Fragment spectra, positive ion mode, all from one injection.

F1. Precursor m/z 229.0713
over 50%: 183.0656 [C9H11O4+ loss of CH2O2]
15 to 50%: 86.0966 116.0708 121.0650 [C8H9O+ loss of C2H4O5] 137.0601 [C8H9O2+ loss of C2H4O4] 165.0548 [C9H9O3+ loss of CH2O2 + H2O] 211.0605 [C10H11O5+ loss of H2O]
up to 15%: 69.0339 [C4H5O+ loss of C6H8O5] 85.0649 [C5H9O+ loss of C5H4O5] 93.0701 [C7H9+ loss of C3H4O6] 95.0493 [C6H7O+ loss of C4H6O5] 99.0442 [C5H7O2+ loss of C5H6O4] 109.0652 [C7H9O+ loss of C3H4O5] 110.0602 166.0583 167.0708 [C9H11O3+ loss of CH2O3] 167.1068 184.0691
Annotation?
Formula only (level 4): C10H12O6, [M+H]+. RT = 1.7 min

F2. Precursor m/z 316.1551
over 50%: 316.1545 [precursor]
15 to 50%: 87.0443 [C4H7O2+] 216.1022 [C13H14NO2+ loss of C5H8O2] 216.1233 [C10H18NO4+ loss of C8H4]
up to 15%: 55.0547 [C4H7+] 70.0655 [C4H8N+] 83.0494 [C5H7O+] 84.0809 [C5H10N+] 101.0599 [C5H9O2+] 116.0709 [C5H10NO2+] 149.0601 [C9H9O2+ loss of C9H13NO2] 159.0652 [C7H11O4+ loss of C11H11N] 175.0968 [C8H15O4+ loss of C10H7N] 176.0921 [C7H14NO4+ loss of C11H8] 185.0839 [C12H11NO+•] 217.1057 285.1373 [C17H19NO3+•] 286.1407
Identity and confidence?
Composition C18H22NO4+; not identified further. Estimated probability 0.91. RT = 1.7 min

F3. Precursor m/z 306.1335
over 50%: 306.1338 [precursor]
15 to 50%: 55.0548 [C4H7+] 101.0599 [C5H9O2+] 188.0711 [C11H10NO2+ loss of C5H10O3] 206.0817 [C11H12NO3+ loss of C5H8O2]
up to 15%: 70.0655 [C4H8N+] 83.0494 [C5H7O+] 90.9766 91.8917 99.0441 [C5H7O2+] 108.1193 110.0601 [C6H8NO+ loss of C10H12O4] 114.0553 [C5H8NO2+ loss of C11H12O3] 122.0239 [C6H4NO2+ loss of C10H16O3] 177.0500 189.0744 207.0855 288.1230 [C16H18NO4+ loss of H2O]
Best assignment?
Tentative composition C16H20NO5+. Estimated probability 0.74. RT = 1.8 min

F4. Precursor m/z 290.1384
over 50%: 290.1388 [precursor]
15 to 50%: 70.0655 [C4H8N+]
up to 15%: 116.0708 [C5H10NO2+ loss of C11H10O2] 120.0812 [C8H10N+ loss of C8H10O4] 137.0601 [C8H9O2+ loss of C8H11NO2] 157.0498 [C7H9O4+ loss of C9H11N] 195.1022 [C11H15O3+ loss of C5H5NO] 198.0555 212.0710 [C13H10NO2+ loss of C3H10O2] 231.0652 [C13H11O4+ loss of C3H9N] 237.1125 [C13H17O4+ loss of C3H3N] 244.1334 [C15H18NO2+ loss of CH2O2] 246.1124 [C14H16NO3+ loss of C2H4O] 254.0811 272.0927 272.1282 [C16H18NO3+ loss of H2O] 273.1234 274.1071 [C15H16NO4+ loss of CH4]
Which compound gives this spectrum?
Tentative composition C16H20NO4+. Estimated probability 0.72. RT = 1.8 min

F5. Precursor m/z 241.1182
over 50%: 134.0968 [C9H12N+ loss of C2H5NO4] 197.1290 [C10H17N2O2+ loss of CO2]
15 to 50%: 84.0810 [C5H10N+ loss of C6H7NO4] 241.1176 [precursor]
up to 15%: 100.0759 [C5H10NO+ loss of C6H7NO3] 130.0866 [C6H12NO2+ loss of C5H5NO2] 135.1001 152.0709 [C8H10NO2+ loss of C3H7NO2] 198.1327 223.1080 [C11H15N2O3+ loss of H2O] 224.0924 [C11H14NO4+ loss of NH3]
What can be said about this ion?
Likely formula C11H16N2O4 ([M+H]+, ion C11H17N2O4+). Likely class: Carboxylic acids and derivatives. Estimated probability 0.88. RT = 1.9 min.
Candidates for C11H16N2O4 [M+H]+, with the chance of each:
0.12 NC(CCCCn1cccc1C(=O)O)C(=O)O (in silico)
0.88 none of these

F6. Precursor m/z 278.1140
over 50%: 260.1035 [C13H14N3O3+ loss of H2O] 278.1143 [precursor]
15 to 50%: 101.0599 [C5H9O2+ loss of C8H7N3O2] 104.0708 [C4H10NO2+ loss of C9H6N2O2] 114.0664 [C4H8N3O+ loss of C9H8O3] 141.0663 [C6H9N2O2+ loss of C7H7NO2] 149.0235 [C8H5O3+ loss of C5H11N3O] 166.0862 [C9H12NO2+ loss of C4H4N2O2] 178.0866 [C10H12NO2+ loss of C3H4N2O2] 179.0821 [C9H11N2O2+ loss of C4H5NO2] 183.1021 [C10H15O3+ loss of C3HN3O] 207.1021 [C12H15O3+ loss of CHN3O] 234.1333 243.1230
up to 15%: 55.0548 [C4H7+] 81.0337 [C5H5O+ loss of C8H11N3O3] 195.1021 [C11H15O3+ loss of C2HN3O] 225.1125
Best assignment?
Composition C13H16N3O4+; not identified further. Estimated probability 0.94. RT = 1.9 min

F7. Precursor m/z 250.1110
over 50%: 122.0273 [C3H8NO2S+ loss of C7H12O2] 164.0377 [C5H10NO3S+ loss of C5H10O]
15 to 50%: 233.0922
up to 15%: 69.0702 [C5H9+ loss of C5H11NO4S] 72.0811 [C4H10N+ loss of C6H10O4S] 76.0218 [C2H6NS+ loss of C8H14O4] 118.0323 [C4H8NOS+ loss of C6H12O3] 123.0306 139.0869 146.0273 [C5H8NO2S+ loss of C5H12O2] 207.0770
What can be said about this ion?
Likely formula C10H19NO4S ([M+H]+, ion C10H20NO4S+). Estimated probability 0.94. RT = 1.9 min.
Candidates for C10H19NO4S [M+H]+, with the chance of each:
0.17 N-acetylfelinine*, CC(=O)NC(CSC(C)(C)CCO)C(=O)O
0.04 CC(=O)NC(CSCCC(C)(C)O)C(=O)O
0.79 none of these

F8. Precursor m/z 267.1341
over 50%: 267.1337 [precursor]
15 to 50%: 221.1288 [C12H17N2O2+ loss of CH2O2]
up to 15%: 55.0547 [C4H7+] 83.0492 [C5H7O+ loss of C8H12N2O3] 96.0443 [C5H6NO+ loss of C8H13NO3] 99.0439 [C5H7O2+ loss of C8H12N2O2] 108.0444 [C6H6NO+ loss of C7H13NO3] 150.0551 [C8H8NO2+ loss of C5H11NO2] 150.0919 [C9H12NO+ loss of C4H7NO3] 164.0704 [C9H10NO2+ loss of C4H9NO2] 177.0913 [C11H13O2+ loss of C2H6N2O2] 203.0704 [C12H11O3+ loss of CH8N2O] 204.1014 [C12H14NO2+ loss of CH5NO2] 205.0966 [C11H13N2O2+ loss of C2H6O2] 211.0596 222.1315 249.1226 251.1387
What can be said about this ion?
Likely formula C13H18N2O4 ([M+H]+, ion C13H19N2O4+). Estimated probability 0.84. RT = 2.0 min

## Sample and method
Source: Homo sapiens
Instrument: Q Exactive
Study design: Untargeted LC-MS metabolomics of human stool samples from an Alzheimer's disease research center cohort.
This injection: material: stool
Dataset: U19 Stanford ADRC Samples
Accession: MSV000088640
